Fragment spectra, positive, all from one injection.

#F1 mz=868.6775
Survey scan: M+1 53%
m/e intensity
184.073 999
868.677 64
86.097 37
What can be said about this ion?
Lipid PC 42:3 (C50H94NO8P, [M+H]+); chains and positions are not fixed. tR 773 s. CE 25.
Fragment ions: 184.073 C5H15NO4P+; 868.677 C50H95NO8P+ precursor

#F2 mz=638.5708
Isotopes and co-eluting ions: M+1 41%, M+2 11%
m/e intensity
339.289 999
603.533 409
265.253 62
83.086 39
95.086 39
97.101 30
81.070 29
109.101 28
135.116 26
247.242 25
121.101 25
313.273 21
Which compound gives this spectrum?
[M+NH4]+ of DG 18:1_18:1, C39H72O5 (rule-based lipid annotation). tR 774 s. CE 25.
Fragment ions: 265.253 C18H33O+; 339.289 C21H39O3+; 603.533 C39H71O4+

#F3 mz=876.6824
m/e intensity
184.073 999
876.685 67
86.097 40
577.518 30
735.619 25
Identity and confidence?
Level 3: PC O-44:6 | C52H94NO7P | [M+H]+. tR 768 s. CE 25.
Fragment ions: 86.097 C5H12N+; 184.073 C5H15NO4P+; 876.685 C52H95NO7P+ precursor

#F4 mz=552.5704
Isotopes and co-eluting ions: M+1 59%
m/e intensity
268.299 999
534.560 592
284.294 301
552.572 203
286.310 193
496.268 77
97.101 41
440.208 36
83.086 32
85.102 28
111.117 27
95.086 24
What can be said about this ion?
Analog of Cer 38:0;O2; mass difference -44.0262, -C2H4O. (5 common, 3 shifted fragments) That gives C36H73NO2 ([M+H]+). The scaffold is a hypothesis. tR 777 s. CE 25.
Fragment ions: 95.086 C7H11+; 97.101 C7H13+; 111.117 C8H15+; 268.299 C18H38N+; 284.294 C18H38NO+; 534.560 C36H72NO+; 552.572 C36H74NO2+ precursor

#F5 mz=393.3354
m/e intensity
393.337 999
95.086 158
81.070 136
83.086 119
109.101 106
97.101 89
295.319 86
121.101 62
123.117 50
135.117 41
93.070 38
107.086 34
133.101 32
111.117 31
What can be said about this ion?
Composition C25H45O3+; not identified further. Likely class: Glycerolipids. tR 768 s. CE 25.
Fragment ions: 81.070 C6H9+; 83.086 C6H11+; 93.070 C7H9+; 95.086 C7H11+; 97.101 C7H13+; 107.086 C8H11+; 109.101 C8H13+; 111.117 C8H15+; 121.101 C9H13+; 123.117 C9H15+; 133.101 C10H13+; 135.117 C10H15+; 393.337 C25H45O3+ precursor

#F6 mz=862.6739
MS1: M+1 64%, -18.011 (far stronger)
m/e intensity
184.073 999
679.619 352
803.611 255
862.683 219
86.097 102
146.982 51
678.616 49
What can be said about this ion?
Unassigned. tR 772 s. CE 25.

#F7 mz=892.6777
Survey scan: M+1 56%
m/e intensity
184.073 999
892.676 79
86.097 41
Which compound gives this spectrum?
phosphatidylcholine; PC 44:5; C52H94NO8P; [M+H]+. tR 770 s. CE 25.
Fragment ions: 86.097 C5H12N+; 184.073 C5H15NO4P+; 892.676 C52H95NO8P+ precursor

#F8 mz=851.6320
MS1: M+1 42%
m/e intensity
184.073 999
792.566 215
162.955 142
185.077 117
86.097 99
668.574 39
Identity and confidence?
No annotation. tR 773 s. CE 25.

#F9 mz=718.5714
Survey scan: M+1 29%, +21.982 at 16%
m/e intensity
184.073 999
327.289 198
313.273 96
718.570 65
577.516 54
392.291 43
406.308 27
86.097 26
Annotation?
Level 3: PC O-32:1 | C40H80NO7P | [M+H]+. tR 774 s. CE 25.
Fragment ions: 184.073 C5H15NO4P+; 313.273 C19H37O3+; 327.289 C20H39O3+; 718.570 C40H81NO7P+ precursor

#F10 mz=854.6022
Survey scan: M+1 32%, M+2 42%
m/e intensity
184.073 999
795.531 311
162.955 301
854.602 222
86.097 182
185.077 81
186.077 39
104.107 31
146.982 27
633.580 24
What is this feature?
Lipid PC 38:1 (C46H90NO8P, [M+K]+); chains and positions are not fixed. This ion alone may not settle the call. tR 772 s. CE 25.
Fragment ions: 86.097 C5H12N+; 162.955 C2H5KO4P+; 795.531 C43H81KO8P+; 854.602 C46H90KNO8P+ precursor

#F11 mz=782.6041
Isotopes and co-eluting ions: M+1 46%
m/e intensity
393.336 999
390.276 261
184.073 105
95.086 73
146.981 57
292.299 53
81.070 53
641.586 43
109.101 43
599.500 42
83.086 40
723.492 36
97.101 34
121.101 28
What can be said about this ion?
Likely formula C45H84NO7P ([M+H]+, ion C45H85NO7P+). Likely class: Glycerophospholipids. tR 768 s. CE 25.
Fragment ions: 81.070 C6H9+; 95.086 C7H11+; 109.101 C8H13+; 184.073 C5H15NO4P+; 292.299 C20H38N+; 390.276 C24H38O4+•; 393.336 C25H45O3+; 641.586 C43H77O3+

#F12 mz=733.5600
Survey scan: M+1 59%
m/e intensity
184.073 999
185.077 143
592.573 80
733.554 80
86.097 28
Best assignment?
No annotation. tR 776 s. CE 25.

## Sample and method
Species: Homo sapiens
Mass spectrometer: ABI Sciex 6600 TripleTOF
Genotype: circLARP2 knockout
Strain: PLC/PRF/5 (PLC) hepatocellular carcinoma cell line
Material: Cultured cells
This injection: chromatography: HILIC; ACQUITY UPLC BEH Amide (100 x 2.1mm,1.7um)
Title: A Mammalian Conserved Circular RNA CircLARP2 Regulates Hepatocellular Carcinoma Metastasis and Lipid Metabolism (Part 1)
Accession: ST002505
